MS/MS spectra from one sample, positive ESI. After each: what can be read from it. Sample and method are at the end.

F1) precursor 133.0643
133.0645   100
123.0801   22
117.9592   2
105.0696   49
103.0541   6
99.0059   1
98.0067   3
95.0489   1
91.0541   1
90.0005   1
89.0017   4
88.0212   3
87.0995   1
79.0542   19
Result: Composition C9H9O+; not identified further. Estimated probability 1.00. tR 244 s.
Fragment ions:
79.0542 C6H7+
103.0541 C8H7+
105.0696 C8H9+
133.0645 C9H9O+ precursor

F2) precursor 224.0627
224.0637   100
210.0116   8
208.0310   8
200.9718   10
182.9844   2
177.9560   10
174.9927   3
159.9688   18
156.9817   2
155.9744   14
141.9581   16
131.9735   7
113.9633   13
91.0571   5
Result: Not annotated. tR 227 s.

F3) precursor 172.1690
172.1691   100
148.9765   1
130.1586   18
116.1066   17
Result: Likely formula C10H21NO ([M+H]+, ion C10H22NO+). Estimated probability 0.98. tR 229 s.
Ranked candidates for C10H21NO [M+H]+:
N,N-Dibutylacetamide, CCCCN(CCCC)C(C)=O: 17%
something else: 83%
Fragment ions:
116.1066 C6H14NO+
130.1586 C8H20N+
172.1691 C10H22NO+ precursor

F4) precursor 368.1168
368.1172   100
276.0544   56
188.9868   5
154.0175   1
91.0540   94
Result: Likely formula C19H24Cl2NO2 ([M]+, ion C19H24Cl2NO2+). Estimated probability 0.90. tR 228 s.
Ranked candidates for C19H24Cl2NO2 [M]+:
C[N+](C)(CCOCCOc1ccc(Cl)cc1Cl)Cc1ccccc1 (in silico): 22%
something else: 78%
Fragment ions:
91.0540 C7H7+
188.9868 C8H7Cl2O+
276.0544 C12H16Cl2NO2+
368.1172 C19H24Cl2NO2+ precursor

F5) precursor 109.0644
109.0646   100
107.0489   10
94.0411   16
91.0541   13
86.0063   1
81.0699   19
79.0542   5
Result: Likely formula C7H8O ([M+H]+, ion C7H9O+). Likely class: Phenols. Estimated probability 1.00. tR 255 s.
Ranked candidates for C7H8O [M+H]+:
O-Cresol, Cc1ccccc1O: 33%
p-cresol, Cc1ccc(O)cc1: 6%
Cc1cccc(O)c1: 4%
something else: 57%
Fragment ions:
79.0542 C6H7+
81.0699 C6H9+
91.0541 C7H7+
94.0411 C6H6O+•
109.0646 C7H9O+ precursor

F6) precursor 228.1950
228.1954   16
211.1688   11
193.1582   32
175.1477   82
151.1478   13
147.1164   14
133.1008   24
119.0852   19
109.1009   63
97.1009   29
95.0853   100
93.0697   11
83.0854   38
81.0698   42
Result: Composition C13H26NO2+; not identified further. Estimated probability 1.00. tR 228 s.
Fragment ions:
81.0698 C6H9+
83.0854 C6H11+
93.0697 C7H9+
95.0853 C7H11+
97.1009 C7H13+
109.1009 C8H13+
119.0852 C9H11+
133.1008 C10H13+
147.1164 C11H15+
151.1478 C11H19+
175.1477 C13H19+
193.1582 C13H21O+
211.1688 C13H23O2+
228.1954 C13H26NO2+ precursor

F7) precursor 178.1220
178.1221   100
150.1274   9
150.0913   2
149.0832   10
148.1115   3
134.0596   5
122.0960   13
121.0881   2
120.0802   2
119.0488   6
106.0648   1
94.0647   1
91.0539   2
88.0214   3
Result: [M+H]+, C11H15NO, CCN(CC)c1ccc(C=O)cc1, 4-(Diethylamino)benzaldehyde [level 2] Isomers are not excluded. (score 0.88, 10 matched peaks). tR 230 s.
Fragment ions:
94.0647 C6H8N+
106.0648 C7H8N+
121.0881 C8H11N+•
122.0960 C8H12N+
134.0596 C8H8NO+
148.1115 C10H14N+
149.0832 C9H11NO+•
150.0913 C9H12NO+
150.1274 C10H16N+
178.1221 C11H16NO+ precursor

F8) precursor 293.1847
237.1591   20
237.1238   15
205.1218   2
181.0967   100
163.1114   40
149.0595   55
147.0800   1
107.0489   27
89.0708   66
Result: Likely formula C16H24N2O3 ([M+H]+, ion C16H25N2O3+). Estimated probability 0.94. tR 253 s.
Ranked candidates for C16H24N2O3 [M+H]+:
CCC(=O)NNC(=O)CCc1ccc(O)c(C(C)(C)C)c1 (in silico): 19%
something else: 81%
Fragment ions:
89.0708 C3H9N2O+
107.0489 C7H7O+
149.0595 C9H9O2+
163.1114 C11H15O+
181.0967 C9H13N2O2+
237.1238 C12H17N2O3+
237.1591 C13H21N2O2+

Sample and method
Organism or sample type: Homo sapiens
Acquired on: Q Exactive
Method: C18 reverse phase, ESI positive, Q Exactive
Clinical group: no disease reported
Material: tooth powder
Extract: methanol-water (1:1)
Dataset: phase2 1000 teeth
